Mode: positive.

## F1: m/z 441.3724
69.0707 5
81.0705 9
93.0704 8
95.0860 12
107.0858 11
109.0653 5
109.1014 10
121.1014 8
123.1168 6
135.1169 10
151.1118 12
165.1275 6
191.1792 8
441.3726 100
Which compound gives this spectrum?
The ion is C30H49O2+. Likely class: Prenol lipids. (p = 1.00). Energy setting: 27.5.
Candidates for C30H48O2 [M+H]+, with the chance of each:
- 8% allobetulone, CC1(C)CCC23CCC4(C)C(CCC5C6(C)CCC(=O)C(C)(C)C6CCC54C)C2C1OC3
- 4% Betulinaldehyde, C=C(C)C1CCC2(C=O)CCC3(C)C(CCC4C5(C)CCC(O)C(C)(C)C5CCC43C)C12
- 4% CC1(C)CCC23CCC4(C)C(CCC5C6(C)C(=O)CCC(C)(C)C6CCC54C)C2C1OC3
- 3% C=C(C=O)C1CCC2(C)CCC3(C)C(CCC4C5(C)CCC(O)C(C)(C)C5CCC43C)C12
- 81% none of these

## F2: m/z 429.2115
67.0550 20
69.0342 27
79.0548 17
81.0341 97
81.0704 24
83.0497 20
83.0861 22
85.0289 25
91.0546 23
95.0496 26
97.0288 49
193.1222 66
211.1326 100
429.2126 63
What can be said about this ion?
The ion is C21H33O9+. (p = 0.99). Energy setting: 27.5.

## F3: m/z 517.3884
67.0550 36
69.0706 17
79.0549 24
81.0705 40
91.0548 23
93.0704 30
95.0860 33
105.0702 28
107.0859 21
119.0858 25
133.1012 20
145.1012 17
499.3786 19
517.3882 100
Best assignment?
The ion is C32H53O5+. (p = 0.98). Energy setting: 27.5.

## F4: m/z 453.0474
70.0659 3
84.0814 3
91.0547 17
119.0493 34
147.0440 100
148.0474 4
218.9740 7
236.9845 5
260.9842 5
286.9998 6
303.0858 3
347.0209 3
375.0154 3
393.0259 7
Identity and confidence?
Not annotated. Energy setting: 27.5.

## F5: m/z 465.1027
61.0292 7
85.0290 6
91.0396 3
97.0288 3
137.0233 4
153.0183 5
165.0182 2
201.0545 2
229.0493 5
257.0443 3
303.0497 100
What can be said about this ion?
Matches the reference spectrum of Hyperoside. Formula C21H20O12, ion [M+H]+, structure O=c1c(OC2OC(CO)C(O)C(O)C2O)c(-c2ccc(O)c(O)c2)oc2cc(O)cc(O)c12. Alternative with the same formula: Isoquercitroside (O=c1c(OC2OC(C(O)CO)C(O)C2O)c(-c2ccc(O)c(O)c2)oc2cc(O)cc(O)c12). Energy setting: 27.5.

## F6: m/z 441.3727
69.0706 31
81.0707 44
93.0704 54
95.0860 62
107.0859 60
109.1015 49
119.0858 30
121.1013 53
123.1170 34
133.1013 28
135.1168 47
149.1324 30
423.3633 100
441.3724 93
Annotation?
The ion is C30H49O2+. Likely class: Prenol lipids. (p = 1.00). Energy setting: 27.5.

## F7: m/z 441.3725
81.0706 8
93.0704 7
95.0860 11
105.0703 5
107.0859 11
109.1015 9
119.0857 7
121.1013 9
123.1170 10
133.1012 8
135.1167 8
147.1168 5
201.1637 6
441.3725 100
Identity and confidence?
The ion is C30H49O2+. Likely class: Prenol lipids. (p = 1.00). Energy setting: 27.5.
Candidates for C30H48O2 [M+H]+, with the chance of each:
- 8% allobetulone, CC1(C)CCC23CCC4(C)C(CCC5C6(C)CCC(=O)C(C)(C)C6CCC54C)C2C1OC3
- 4% Betulinaldehyde, C=C(C)C1CCC2(C=O)CCC3(C)C(CCC4C5(C)CCC(O)C(C)(C)C5CCC43C)C12
- 4% CC1(C)CCC23CCC4(C)C(CCC5C6(C)C(=O)CCC(C)(C)C6CCC54C)C2C1OC3
- 3% C=C(C=O)C1CCC2(C)CCC3(C)C(CCC4C5(C)CCC(O)C(C)(C)C5CCC43C)C12
- 81% none of these

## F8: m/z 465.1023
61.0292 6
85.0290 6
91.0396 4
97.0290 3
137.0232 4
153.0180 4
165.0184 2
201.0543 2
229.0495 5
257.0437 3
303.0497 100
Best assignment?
C21H20O12, seen as [M+H]+. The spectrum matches Hyperoside, c12c(O)cc(O)cc1oc(-c1ccc(O)c(O)c1)c(OC1OC(CO)C(O)C(O)C1O)c2=O (MSI level 2). A positional isomer or stereoisomer could give the same spectrum. (Flavonoids). Energy setting: 27.5.

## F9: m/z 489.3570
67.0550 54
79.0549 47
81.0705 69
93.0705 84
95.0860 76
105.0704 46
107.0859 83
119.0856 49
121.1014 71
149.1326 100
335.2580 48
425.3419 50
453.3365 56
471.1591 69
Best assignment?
The ion is C30H49O5+. (p = 1.00). Energy setting: 27.5.

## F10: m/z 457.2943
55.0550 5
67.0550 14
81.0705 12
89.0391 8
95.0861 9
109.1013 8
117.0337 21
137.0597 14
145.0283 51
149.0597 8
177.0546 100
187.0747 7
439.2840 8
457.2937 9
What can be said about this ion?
Tentative composition C28H41O5+. (p = 0.81). Energy setting: 27.5.

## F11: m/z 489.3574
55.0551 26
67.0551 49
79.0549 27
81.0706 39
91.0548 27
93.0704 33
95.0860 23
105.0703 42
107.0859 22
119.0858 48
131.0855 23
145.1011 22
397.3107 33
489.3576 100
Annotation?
The ion is C30H49O5+. (p = 1.00). Energy setting: 27.5.

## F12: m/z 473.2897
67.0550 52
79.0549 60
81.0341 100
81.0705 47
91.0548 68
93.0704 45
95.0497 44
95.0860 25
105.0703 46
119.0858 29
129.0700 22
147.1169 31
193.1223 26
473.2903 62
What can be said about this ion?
The ion is C28H41O6+. (p = 0.98). Energy setting: 27.5.

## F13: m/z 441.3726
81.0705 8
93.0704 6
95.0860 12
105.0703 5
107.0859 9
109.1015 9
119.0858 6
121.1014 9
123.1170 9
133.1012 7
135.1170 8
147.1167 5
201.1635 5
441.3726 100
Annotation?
The ion is C30H49O2+. Likely class: Prenol lipids. (p = 1.00). Energy setting: 27.5.
Candidates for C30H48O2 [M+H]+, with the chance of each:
- 8% allobetulone, CC1(C)CCC23CCC4(C)C(CCC5C6(C)CCC(=O)C(C)(C)C6CCC54C)C2C1OC3
- 4% Betulinaldehyde, C=C(C)C1CCC2(C=O)CCC3(C)C(CCC4C5(C)CCC(O)C(C)(C)C5CCC43C)C12
- 4% CC1(C)CCC23CCC4(C)C(CCC5C6(C)C(=O)CCC(C)(C)C6CCC54C)C2C1OC3
- 3% C=C(C=O)C1CCC2(C)CCC3(C)C(CCC4C5(C)CCC(O)C(C)(C)C5CCC43C)C12
- 81% none of these

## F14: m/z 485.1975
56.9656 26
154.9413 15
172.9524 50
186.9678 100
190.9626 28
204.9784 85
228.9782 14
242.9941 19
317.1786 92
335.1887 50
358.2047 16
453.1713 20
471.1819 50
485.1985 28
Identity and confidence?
Unknown. Energy setting: 27.5.

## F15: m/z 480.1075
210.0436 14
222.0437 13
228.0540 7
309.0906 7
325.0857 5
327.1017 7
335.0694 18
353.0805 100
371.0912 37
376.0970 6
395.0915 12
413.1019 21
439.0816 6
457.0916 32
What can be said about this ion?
No annotation. Energy setting: 27.5.

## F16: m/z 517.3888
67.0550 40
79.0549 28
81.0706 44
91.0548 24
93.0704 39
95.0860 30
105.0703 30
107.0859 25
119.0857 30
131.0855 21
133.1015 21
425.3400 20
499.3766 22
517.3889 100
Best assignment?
The ion is C32H53O5+. (p = 0.98). Energy setting: 27.5.

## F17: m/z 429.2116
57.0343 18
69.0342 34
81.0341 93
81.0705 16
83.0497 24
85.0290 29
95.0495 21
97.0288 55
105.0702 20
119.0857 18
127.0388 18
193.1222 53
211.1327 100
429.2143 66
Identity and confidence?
The ion is C21H33O9+. (p = 0.99). Energy setting: 27.5.

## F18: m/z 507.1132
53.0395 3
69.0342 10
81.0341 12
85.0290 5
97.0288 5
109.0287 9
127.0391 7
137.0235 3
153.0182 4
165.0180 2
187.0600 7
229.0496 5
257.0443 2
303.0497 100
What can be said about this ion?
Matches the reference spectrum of Quercetin-3-O-glucosyl-6''-acetate. Formula C23H22O13, ion [M+H]+, structure CC(=O)OCC1OC(Oc2c(-c3ccc(O)c(O)c3)oc3cc(O)cc(O)c3c2=O)C(O)C(O)C1O. A positional isomer or stereoisomer could give the same spectrum. (Phenylpropanoids and polyketides > Flavonoids). Energy setting: 27.5.

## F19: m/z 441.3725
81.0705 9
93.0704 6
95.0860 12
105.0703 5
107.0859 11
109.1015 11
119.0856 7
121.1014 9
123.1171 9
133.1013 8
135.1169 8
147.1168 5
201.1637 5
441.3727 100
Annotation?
The ion is C30H49O2+. Likely class: Prenol lipids. (p = 1.00). Energy setting: 27.5.
Candidates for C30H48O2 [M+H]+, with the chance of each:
- 8% allobetulone, CC1(C)CCC23CCC4(C)C(CCC5C6(C)CCC(=O)C(C)(C)C6CCC54C)C2C1OC3
- 4% Betulinaldehyde, C=C(C)C1CCC2(C=O)CCC3(C)C(CCC4C5(C)CCC(O)C(C)(C)C5CCC43C)C12
- 4% CC1(C)CCC23CCC4(C)C(CCC5C6(C)C(=O)CCC(C)(C)C6CCC54C)C2C1OC3
- 3% C=C(C=O)C1CCC2(C)CCC3(C)C(CCC4C5(C)CCC(O)C(C)(C)C5CCC43C)C12
- 81% none of these

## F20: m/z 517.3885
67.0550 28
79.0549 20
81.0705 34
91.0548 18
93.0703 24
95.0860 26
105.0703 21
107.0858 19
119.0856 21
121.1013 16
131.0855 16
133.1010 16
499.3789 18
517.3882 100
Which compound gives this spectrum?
The ion is C32H53O5+. (p = 0.98). Energy setting: 27.5.

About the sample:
Species named by the depositors: Vachellia farnesiana
Acquired on: Q Exactive
Study: Reference metabolome of Vachellia farnesiana, several tissues, redundant spectra removed
